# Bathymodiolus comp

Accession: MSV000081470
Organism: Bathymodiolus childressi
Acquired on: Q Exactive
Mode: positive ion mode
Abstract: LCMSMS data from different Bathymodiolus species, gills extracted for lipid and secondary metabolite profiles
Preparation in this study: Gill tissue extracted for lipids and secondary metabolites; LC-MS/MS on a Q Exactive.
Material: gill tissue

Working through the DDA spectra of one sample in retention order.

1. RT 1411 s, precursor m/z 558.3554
{59.050:17.8 (C3H7O+);86.097:4.7 (C5H12N+);104.107:3.0;117.091:4.8 (C6H13O2+);184.073:100.0 (C5H15NO4P+)}
Assignment: lysophosphatidylcholine; LPC 21:4; C29H52NO7P; [M+H]+.

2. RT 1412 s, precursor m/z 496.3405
{57.071:6.6 (C4H9+);59.050:7.4 (C3H7O+);71.086:5.6 (C5H11+);89.060:18.1;99.044:6.5 (C5H7O2+);104.107:35.5 (C5H14NO+);133.086:3.0;184.073:100.0 (C5H15NO4P+);334.806:9.0;360.785:6.2}
Assignment: Level 3: LPC 16:0 | C24H50NO7P | [M+H]+.

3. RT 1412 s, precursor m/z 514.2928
{59.050:100.0 (C3H7O+);62.061:89.8 (C2H8NO+);67.040:52.6;67.055:46.4 (C5H7+);81.070:38.9 (C6H9+);89.060:43.7;91.055:40.6 (C7H7+);93.070:37.3 (C7H9+);95.086:36.0 (C7H11+);107.086:33.6 (C8H11+);119.086:33.6 (C9H11+);133.086:39.0;221.950:97.0;277.976:52.2;342.279:37.7 (C23H36NO+ (loss of C3H9O6P));373.274:70.9 (C24H37O3+ (loss of C2H8NO4P));453.138:42.1;471.149:47.5}
Assignment: Fragments are those of a lysophosphatidylethanolamine. Mass fits LPE 21:5, C26H44NO7P, as [M+H]+. Double-bond position and branching are not determined.

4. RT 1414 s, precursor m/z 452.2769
{57.071:6.4 (C4H9+);59.050:9.2 (C3H7O+);60.082:11.4;62.061:14.6 (C2H8NO+);69.071:6.7 (C5H9+);71.086:6.2 (C5H11+);81.070:7.0 (C6H9+);83.086:7.8 (C6H11+);85.029:66.0 (C4H5O2+);89.060:13.3 (C4H9O2+);95.086:4.8 (C7H11+);97.101:8.1 (C7H13+);99.044:4.9 (C5H7O2+);133.086:5.4 (C6H13O3+);135.117:5.0 (C10H15+);280.263:6.7 (C18H34NO+ (loss of C3H9O6P));311.258:100.0 (C19H35O3+ (loss of C2H8NO4P));312.262:11.7}
Assignment: Lipid: LPE 16:1 (C21H42NO7P, [M+H]+).

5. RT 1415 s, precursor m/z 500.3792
{57.034:9.9 (C3H5O+);59.050:100.0 (C3H7O+);67.001:11.8;89.060:3.9;115.076:3.8;117.091:31.6 (C6H13O2+);175.133:6.9 (C9H19O3+);272.874:6.2;274.953:8.4;276.949:11.2;334.806:6.6;336.805:10.8;338.801:27.6;362.781:3.4;364.781:10.9;457.235:8.0}
Assignment: PPG (8), CC(O)COC(C)COC(C)COC(C)COC(C)COC(C)COC(C)COC(C)CO or a close isomer (C24H50O9, [M+NH4]+). Confidence 0.96.
Possible structures for C24H50O9 [M+NH4]+ (probability): PPG (8), CC(O)COC(C)COC(C)COC(C)COC(C)COC(C)COC(C)COC(C)CO 0.36; CC(O)COC(C)COC(C)COC(C)COCC(C)OCC(C)OCC(C)OCC(C)O 0.10; not listed 0.54

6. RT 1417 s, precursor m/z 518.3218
{59.050:5.3;86.097:18.2 (C5H12N+);89.060:3.3;91.058:7.9;104.107:100.0 (C5H14NO+);146.982:23.1 (C2H5NaO4P+);167.055:12.7;184.073:23.8;225.947:6.7;299.061:26.0;313.273:14.2;338.801:5.4;344.977:8.7;459.248:95.2 (C21H41NaO7P+ (loss of C3H9N));460.251:10.2;500.484:10.1}
Assignment: Level 3: C24H50NO7P | [M+Na]+ | LPC 16:0 or isomer.

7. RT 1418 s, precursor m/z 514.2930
{59.050:81.5 (C3H7O+);62.061:70.9 (C2H8NO+);66.940:62.5;67.055:30.1 (C5H7+);79.055:24.8 (C6H7+);81.070:31.3 (C6H9+);89.060:34.6;91.055:30.1 (C7H7+);93.070:31.7 (C7H9+);95.086:28.4 (C7H11+);117.091:24.4 (C6H13O2+);129.055:25.2 (C6H9O3+);131.086:27.6 (C10H11+);218.940:15.5;221.950:100.0;277.977:51.6;373.274:53.9 (C24H37O3+ (loss of C2H8NO4P));471.149:27.5}
Assignment: Lipid: LPE 21:5 (C26H44NO7P, [M+H]+). Double-bond position and branching are not determined.

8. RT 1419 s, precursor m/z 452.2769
{57.071:6.3 (C4H9+);59.050:4.6 (C3H7O+);60.082:15.2;62.061:11.8 (C2H8NO+);69.070:7.5 (C5H9+);71.086:5.0 (C5H11+);81.070:4.4 (C6H9+);83.086:9.0 (C6H11+);85.029:69.5 (C4H5O2+);89.060:11.7 (C4H9O2+);95.086:6.6 (C7H11+);97.101:6.8 (C7H13+);109.102:4.0;133.086:4.3 (C6H13O3+);155.011:4.3 (C3H8O5P+);280.264:5.9 (C18H34NO+ (loss of C3H9O6P));311.258:100.0 (C19H35O3+ (loss of C2H8NO4P));312.262:8.7}
Assignment: [M+H]+ of LPE 16:1, C21H42NO7P (rule-based lipid annotation). The chain is known only by its carbons and double bonds.

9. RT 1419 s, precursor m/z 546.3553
{86.097:4.5 (C5H12N+);89.060:3.7;104.107:8.3 (C5H14NO+);184.073:100.0 (C5H15NO4P+)}
Assignment: lysophosphatidylcholine; LPC 20:3; C28H52NO7P; [M+H]+. Double-bond position and branching are not determined.

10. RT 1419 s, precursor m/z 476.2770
{57.071:29.0 (C4H9+);59.050:87.7 (C3H7O+);62.061:40.9 (C2H8NO+);81.070:41.0 (C6H9+);89.060:100.0 (C4H9O2+);95.086:70.4 (C7H11+);104.107:30.9;121.101:39.8 (C9H13+);133.086:32.5 (C6H13O3+);133.101:24.0 (C10H13+);135.116:28.5 (C10H15+);164.008:29.8;313.274:40.3 (C19H37O3+ (loss of C4H6NO4P));335.258:90.7 (C21H35O3+ (loss of C2H8NO4P));338.801:35.5;365.321:38.4;432.220:98.2;433.230:24.8}
Assignment: Fragments are those of a lysophosphatidylethanolamine. Mass fits LPE 18:3, C23H42NO7P, as [M+H]+.

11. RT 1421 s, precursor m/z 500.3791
{57.034:7.7 (C3H5O+);59.050:100.0 (C3H7O+);89.060:3.1;104.107:12.2;117.091:31.2 (C6H13O2+);175.133:3.2;184.073:7.8;186.078:6.4;274.953:7.2;276.950:13.7;336.802:10.7;338.801:20.9;360.785:3.4;362.784:6.0;364.779:10.9;457.233:7.7}
Assignment: PPG (8), CC(O)COC(C)COC(C)COC(C)COC(C)COC(C)COC(C)COC(C)CO or a close isomer (C24H50O9, [M+NH4]+). Confidence 0.95.
Possible structures for C24H50O9 [M+NH4]+ (probability): PPG (8), CC(O)COC(C)COC(C)COC(C)COC(C)COC(C)COC(C)COC(C)CO 0.36; CC(O)COC(C)COC(C)COC(C)COCC(C)OCC(C)OCC(C)OCC(C)O 0.10; not listed 0.54

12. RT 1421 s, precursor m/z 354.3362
{56.050:7.1 (C3H6N+);57.071:10.0 (C4H9+);59.050:6.1 (C3H7O+);67.055:6.1 (C5H7+);69.070:10.4 (C5H9+);71.086:6.4 (C5H11+);73.047:4.8;74.061:4.1 (C3H8NO+);81.070:7.1 (C6H9+);83.086:6.9 (C6H11+);91.058:21.6;95.086:11.3 (C7H11+);109.101:5.6 (C8H13+);285.009:17.0;306.316:12.9 (C21H40N+ (loss of CH4O2));318.315:13.2 (C22H40N+ (loss of 2 H2O));336.326:100.0 (C22H42NO+ (loss of H2O));337.330:9.0}
Assignment: The ion is C22H44NO2+. Confidence 1.00.

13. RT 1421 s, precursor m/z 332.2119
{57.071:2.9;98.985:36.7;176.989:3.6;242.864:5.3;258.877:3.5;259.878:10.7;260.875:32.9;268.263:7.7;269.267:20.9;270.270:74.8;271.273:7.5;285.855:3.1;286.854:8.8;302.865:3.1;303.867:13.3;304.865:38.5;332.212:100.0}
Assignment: Not annotated.

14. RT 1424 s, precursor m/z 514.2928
{59.050:98.0 (C3H7O+);62.061:94.9 (C2H8NO+);67.055:47.1 (C5H7+);81.070:19.9 (C6H9+);89.060:46.1;91.055:21.1 (C7H7+);93.070:36.2 (C7H9+);95.086:34.0 (C7H11+);104.107:73.8;117.091:32.6 (C6H13O2+);131.086:37.1 (C10H11+);218.940:34.1;221.950:100.0;277.976:48.3;373.275:44.6 (C24H37O3+ (loss of C2H8NO4P));451.123:35.2;453.136:40.7;471.149:39.7}
Assignment: LPE 21:5, C26H44NO7P, [M+H]+; lysophosphatidylethanolamine by its class-specific fragments.

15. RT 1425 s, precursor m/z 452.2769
{57.071:7.8 (C4H9+);59.050:6.2 (C3H7O+);60.082:14.2;62.061:13.3 (C2H8NO+);69.070:8.6 (C5H9+);71.086:6.8 (C5H11+);81.070:5.2 (C6H9+);83.086:7.2 (C6H11+);85.029:72.1 (C4H5O2+);89.060:12.0 (C4H9O2+);95.086:5.7 (C7H11+);97.102:8.1 (C7H13+);99.045:5.7 (C5H7O2+);109.101:5.0 (C8H13+);121.101:5.4 (C9H13+);280.263:7.0;311.258:100.0 (C19H35O3+ (loss of C2H8NO4P));312.262:11.2}
Assignment: Level 3: LPE 16:1 | C21H42NO7P | [M+H]+.

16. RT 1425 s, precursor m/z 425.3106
{57.034:9.8 (C3H5O+);57.071:5.3;59.050:100.0 (C3H7O+);71.086:3.0;89.060:7.1 (C4H9O2+);101.060:12.5;104.107:5.5;117.091:22.0 (C6H13O2+);133.086:3.2;266.248:3.0;365.192:6.0}
Assignment: Tentative: PPG (7) (C21H44O8, [M+H]+), CC(O)COC(C)COC(C)COC(C)COC(C)COC(C)COC(C)CO, or a close isomer.

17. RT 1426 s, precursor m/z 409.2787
{57.071:11.4 (C4H9+);59.050:16.7 (C3H7O+);69.070:4.7 (C5H9+);71.086:6.7 (C5H11+);83.086:5.1 (C6H11+);89.060:6.1 (C4H9O2+);101.060:100.0 (C5H9O2+);104.107:8.2}
Assignment: Likely formula C20H40O8 ([M+H]+, ion C20H41O8+). Confidence 0.93.

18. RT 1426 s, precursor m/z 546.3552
{86.097:6.5 (C5H12N+);89.060:6.4;104.107:17.4 (C5H14NO+);184.073:100.0 (C5H15NO4P+)}
Assignment: Fragments are those of a lysophosphatidylcholine. Mass fits LPC 20:3, C28H52NO7P, as [M+H]+.

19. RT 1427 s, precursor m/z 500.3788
{57.034:9.8 (C3H5O+);59.050:100.0 (C3H7O+);104.107:33.0;105.111:8.2;117.091:36.8 (C6H13O2+);175.133:8.2 (C9H19O3+);184.073:22.1 (C9H12O4+•);185.077:14.1;186.078:14.7;270.876:4.1;274.953:9.7;276.949:12.5;334.808:8.0;336.803:12.8;338.800:23.5;362.783:6.8;364.780:10.5;457.231:9.0}
Assignment: The ion is C24H54NO9+. Likely class: Organooxygen compounds. Confidence 0.98.

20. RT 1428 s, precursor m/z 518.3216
{86.097:17.9 (C5H12N+);104.107:93.8 (C5H14NO+);146.982:22.8 (C2H5NaO4P+);313.274:12.4 (C19H37O3+);459.248:100.0 (C21H41NaO7P+ (loss of C3H9N));460.251:10.8}
Assignment: LPC 16:0, C24H50NO7P, [M+Na]+ (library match). Branching and the place of the chain on the backbone are not determined.

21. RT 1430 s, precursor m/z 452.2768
{57.071:10.4 (C4H9+);59.050:6.0 (C3H7O+);60.082:14.9;62.061:14.3 (C2H8NO+);66.978:6.2;69.071:9.4 (C5H9+);71.086:6.3 (C5H11+);81.070:6.3 (C6H9+);83.086:8.4 (C6H11+);85.029:75.0 (C4H5O2+);89.060:11.5 (C4H9O2+);95.086:7.5 (C7H11+);97.102:8.1 (C7H13+);104.107:5.6;155.011:5.6 (C3H8O5P+);280.264:6.3 (C18H34NO+ (loss of C3H9O6P));311.258:100.0 (C19H35O3+ (loss of C2H8NO4P));312.261:7.1}
Assignment: Lipid: LPE 16:1 (C21H42NO7P, [M+H]+). The chain is known only by its carbons and double bonds.

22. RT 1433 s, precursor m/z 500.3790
{57.034:6.3 (C3H5O+);59.050:100.0 (C3H7O+);67.069:3.7;67.073:7.3;104.107:21.0;105.111:7.8;117.091:30.4 (C6H13O2+);175.133:7.3 (C9H19O3+);184.073:10.4 (C9H12O4+•);185.077:7.4;186.078:13.8 (C8H12NO4+);274.952:3.3;276.949:12.6;334.805:3.4;336.801:11.8;338.800:18.4;364.781:6.8;457.232:10.3}
Assignment: The ion is C24H54NO9+. Likely class: Organooxygen compounds. Confidence 0.98.

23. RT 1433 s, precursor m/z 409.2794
{57.071:9.9 (C4H9+);59.050:16.2 (C3H7O+);66.898:10.8;69.071:4.6 (C5H9+);71.086:7.6 (C5H11+);83.086:4.1 (C6H11+);85.102:4.8 (C6H13+);101.060:100.0 (C5H9O2+);104.107:7.2}
Assignment: Likely formula C20H40O8 ([M+H]+, ion C20H41O8+). Confidence 0.92.

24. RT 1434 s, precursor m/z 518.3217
{86.097:16.6 (C5H12N+);104.107:93.3 (C5H14NO+);146.982:21.0 (C2H5NaO4P+);313.273:11.8;459.248:100.0 (C21H41NaO7P+ (loss of C3H9N));460.251:9.9}
Assignment: C24H50NO7P, seen as [M+Na]+: LPC 16:0.

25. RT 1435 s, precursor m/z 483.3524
{57.034:7.5 (C3H5O+);57.071:3.8;59.050:100.0 (C3H7O+);89.060:25.0;101.060:17.7;104.107:8.6;115.076:4.0 (C6H11O2+);117.091:22.1 (C6H13O2+);133.086:15.3;311.258:7.8}
Assignment: Formula C24H50O9, ion [M+H]+. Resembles PPG (8) (CC(CO)OCC(C)OCC(C)OCC(C)OCC(C)OCC(C)OCC(C)OCC(C)O) but not peak for peak; possibly an isomer.

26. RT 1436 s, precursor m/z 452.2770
{57.071:8.2 (C4H9+);59.050:6.6 (C3H7O+);60.082:15.5;62.061:15.6 (C2H8NO+);66.981:10.2;69.070:9.7 (C5H9+);71.086:8.7 (C5H11+);81.071:7.6 (C6H9+);83.086:9.2 (C6H11+);85.029:78.6 (C4H5O2+);89.060:12.2 (C4H9O2+);95.086:6.2 (C7H11+);97.101:8.9 (C7H13+);133.086:4.8 (C6H13O3+);155.010:6.1 (C3H8O5P+);280.264:6.1 (C18H34NO+ (loss of C3H9O6P));311.258:100.0;312.261:11.5}
Assignment: [M+H]+ of LPE 16:1, C21H42NO7P (rule-based lipid annotation).

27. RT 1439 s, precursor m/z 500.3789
{59.050:100.0 (C3H7O+);67.070:9.0;89.060:3.9;104.107:17.1;115.075:3.8;117.091:34.2 (C6H13O2+);175.133:6.1 (C9H19O3+);184.073:8.4;185.077:6.0;186.078:10.3;274.953:6.7;276.950:8.8;334.807:7.6;336.803:8.3;338.800:20.7;360.785:5.8;364.780:7.6;457.232:10.5}
Assignment: PPG (8), CC(O)COC(C)COC(C)COC(C)COC(C)COC(C)COC(C)COC(C)CO or a close isomer (C24H50O9, [M+NH4]+). Confidence 0.94.
Possible structures for C24H50O9 [M+NH4]+ (probability): PPG (8), CC(O)COC(C)COC(C)COC(C)COC(C)COC(C)COC(C)COC(C)CO 0.35; CC(O)COC(C)COC(C)COC(C)COCC(C)OCC(C)OCC(C)OCC(C)O 0.10; not listed 0.55

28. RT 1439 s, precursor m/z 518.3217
{86.097:16.5 (C5H12N+);104.107:96.7 (C5H14NO+);146.982:22.9 (C2H5NaO4P+);299.062:3.7;313.273:12.3;459.248:100.0 (C21H41NaO7P+ (loss of C3H9N));460.252:10.5}
Assignment: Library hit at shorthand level: LPC 16:0 | C24H50NO7P | [M+Na]+.

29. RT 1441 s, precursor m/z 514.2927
{59.050:72.6 (C3H7O+);62.061:64.6 (C2H8NO+);67.055:21.1 (C5H7+);79.055:15.0 (C6H7+);81.071:33.0 (C6H9+);89.060:22.1;93.070:16.6 (C7H9+);95.086:37.4 (C7H11+);104.107:69.7;117.091:16.9 (C6H13O2+);131.086:15.1 (C10H11+);218.939:27.1;221.950:100.0;277.976:43.3;373.275:55.3 (C24H37O3+ (loss of C2H8NO4P));451.120:19.1;453.137:39.8;471.150:43.8}
Assignment: Fragments are those of a lysophosphatidylethanolamine. Mass fits LPE 21:5, C26H44NO7P, as [M+H]+.
